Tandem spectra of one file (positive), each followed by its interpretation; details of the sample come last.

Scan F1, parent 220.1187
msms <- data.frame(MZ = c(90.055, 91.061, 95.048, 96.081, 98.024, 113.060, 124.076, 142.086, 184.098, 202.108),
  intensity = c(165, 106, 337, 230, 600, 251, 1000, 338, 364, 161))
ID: Best structure, with high confidence: pantothenic acid, CC(C)(CO)C(O)C(=O)NCCC(=O)O (C9H17NO5, [M+H]+). Likely class: Organooxygen compounds. Confidence 0.90. Eluted at 75 s.
Annotated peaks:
  90.055 = C3H8NO2+ (C6H10O3 lost)
  95.048 = C6H7O+ (C3H11NO4 lost)
  96.081 = C6H10N+ (C3H8O5 lost)
  98.024 = C4H4NO2+ (C5H14O3 lost)
  113.060 = C6H9O2+ (C3H9NO3 lost)
  124.076 = C7H10NO+ (C2H8O4 lost)
  142.086 = C7H12NO2+ (C2H6O3 lost)
  184.098 = C9H14NO3+ (2 H2O lost)
  202.108 = C9H16NO4+ (H2O lost)
Chance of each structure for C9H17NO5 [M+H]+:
  0.90 pantothenic acid, CC(C)(CO)C(O)C(=O)NCCC(=O)O
  0.10 none of these

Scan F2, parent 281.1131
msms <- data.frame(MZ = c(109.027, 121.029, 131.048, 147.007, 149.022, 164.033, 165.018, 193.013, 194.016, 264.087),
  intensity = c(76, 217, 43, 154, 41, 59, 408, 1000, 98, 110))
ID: Ion C13H17N2O5+, likely [M+H]+ of C13H16N2O5; structure open. Confidence 0.83. Eluted at 77 s.
Annotated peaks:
  109.027 = C6H5O2+ (C7H12N2O3 lost)
  121.029 = C7H5O2+ (C6H12N2O3 lost)
  131.048 = C9H7O+ (C4H10N2O4 lost)
  149.022 = C8H5O3+ (C5H12N2O2 lost)
  164.033 = C8H6NO3+ (C5H11NO2 lost)
  165.018 = C8H5O4+ (C5H12N2O lost)
  193.013 = C9H5O5+ (C4H12N2 lost)
  264.087 = C13H14NO5+ (NH3 lost)
Chance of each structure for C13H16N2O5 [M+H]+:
  0.20 NCCCCNC(=O)c1cc(C(=O)O)cc(C(=O)O)c1 (in silico)
  0.80 none of these

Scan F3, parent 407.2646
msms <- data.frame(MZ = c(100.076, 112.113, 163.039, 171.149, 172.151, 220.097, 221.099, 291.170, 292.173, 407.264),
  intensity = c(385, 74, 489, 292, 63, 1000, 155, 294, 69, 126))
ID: Ion C21H35N4O4+, likely [M+H]+ of C21H34N4O4; structure open. Confidence 0.96. Eluted at 86 s.
Annotated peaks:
  100.076 = C5H10NO+
  112.113 = C7H14N+
  163.039 = C9H7O3+
  171.149 = C9H19N2O+
  220.097 = C12H14NO3+ (C9H21N3O lost)
  291.170 = C16H23N2O3+ (C5H12N2O lost)
  407.264 = precursor

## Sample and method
Organism: Solanum tuberosum
Acquired on: maXis Impact
Method: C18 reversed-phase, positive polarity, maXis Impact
Flesh color: Purple
Strain: Purple Majesty
Treatment: Microwaved
Material: potato tuber
Study: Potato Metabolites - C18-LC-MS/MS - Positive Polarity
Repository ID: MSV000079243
